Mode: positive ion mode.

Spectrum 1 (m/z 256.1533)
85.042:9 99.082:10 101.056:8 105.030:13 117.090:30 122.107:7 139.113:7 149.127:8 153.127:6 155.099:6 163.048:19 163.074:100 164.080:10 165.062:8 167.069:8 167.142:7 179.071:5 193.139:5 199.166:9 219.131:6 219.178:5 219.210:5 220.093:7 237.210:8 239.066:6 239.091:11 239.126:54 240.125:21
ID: The ion is C13H22NO4+. Likely class: Benzene and substituted derivatives. Confidence 1.00. Elutes at 248 s.
Annotated peaks: 240.125 C12H18NO4+ (CH4 lost) | 239.126 C13H19O4+ (NH3 lost) | 179.071 C10H11O3+ (C3H11NO lost) | 167.142 C11H19O+ (C2H3NO3 lost) | 167.069 C9H11O3+ (C4H11NO lost) | 163.074 C10H11O2+ (C3H11NO2 lost) | 153.127 C10H17O+ | 139.113 C9H15O+ | 117.090 C6H13O2+ | 99.082 C6H11O+

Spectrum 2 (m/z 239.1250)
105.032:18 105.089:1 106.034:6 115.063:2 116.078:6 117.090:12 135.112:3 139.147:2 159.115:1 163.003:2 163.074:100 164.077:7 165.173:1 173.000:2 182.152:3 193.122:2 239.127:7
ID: C13H19O4+; most likely C13H18O4 as [M+H]+. No structure assigned. Confidence 0.98. Elutes at 256 s.
Ranked candidates for C13H18O4 [M+H]+: 0.30 1-(2-hydroxypropoxy)propan-2-yl benzoate, CC(O)COCC(C)OC(=O)c1ccccc1 | 0.12 3-(3-hydroxypropoxy)propyl benzoate, O=C(OCCCOCCCO)c1ccccc1 | 0.06 2-(2-hydroxypropoxy)propyl benzoate, CC(O)COC(C)COC(=O)c1ccccc1 | 0.06 1-(1-hydroxypropan-2-yloxy)propan-2-yl benzoate, CC(CO)OCC(C)OC(=O)c1ccccc1 | 0.03 2-(1-hydroxypropan-2-yloxy)propyl benzoate, CC(CO)OC(C)COC(=O)c1ccccc1 | 0.43 none of these
Annotated peaks: 239.127 precursor | 163.074 C10H11O2+ (C3H8O2 lost) | 117.090 C6H13O2+ | 105.032 C7H5O+

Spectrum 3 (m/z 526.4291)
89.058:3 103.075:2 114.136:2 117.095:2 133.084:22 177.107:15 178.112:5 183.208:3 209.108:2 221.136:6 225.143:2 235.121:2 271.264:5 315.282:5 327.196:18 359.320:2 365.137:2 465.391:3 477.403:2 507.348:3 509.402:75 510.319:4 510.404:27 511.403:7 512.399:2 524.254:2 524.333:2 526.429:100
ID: The ion is C27H60NO8+. Confidence 0.98. Elutes at 397 s.
Annotated peaks: 526.429 precursor | 509.402 C27H57O8+ (NH3 lost) | 271.264 C17H35O2+

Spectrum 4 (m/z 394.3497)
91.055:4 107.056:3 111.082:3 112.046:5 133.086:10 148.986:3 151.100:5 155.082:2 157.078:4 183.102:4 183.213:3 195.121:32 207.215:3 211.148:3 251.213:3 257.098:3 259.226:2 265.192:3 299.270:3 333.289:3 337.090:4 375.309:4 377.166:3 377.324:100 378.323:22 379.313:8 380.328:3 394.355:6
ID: The ion is C21H48NO5+. Likely class: Organooxygen compounds. Confidence 0.99. Elutes at 409 s.
Annotated peaks: 394.355 precursor | 378.323 C20H44NO5+ (CH4 lost) | 377.324 C21H45O5+ (NH3 lost) | 195.121 C8H19O5+ | 91.055 C7H7+

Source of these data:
Organism: Homo sapiens
MS platform: maXis
Preparation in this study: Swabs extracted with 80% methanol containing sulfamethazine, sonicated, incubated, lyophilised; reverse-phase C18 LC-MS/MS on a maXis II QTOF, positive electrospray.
Clinical group: deceased
Extract: 80% methanol
Treatment: decomposition of donor body outdoors
Method: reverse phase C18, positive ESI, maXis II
Material: skin swab
Title: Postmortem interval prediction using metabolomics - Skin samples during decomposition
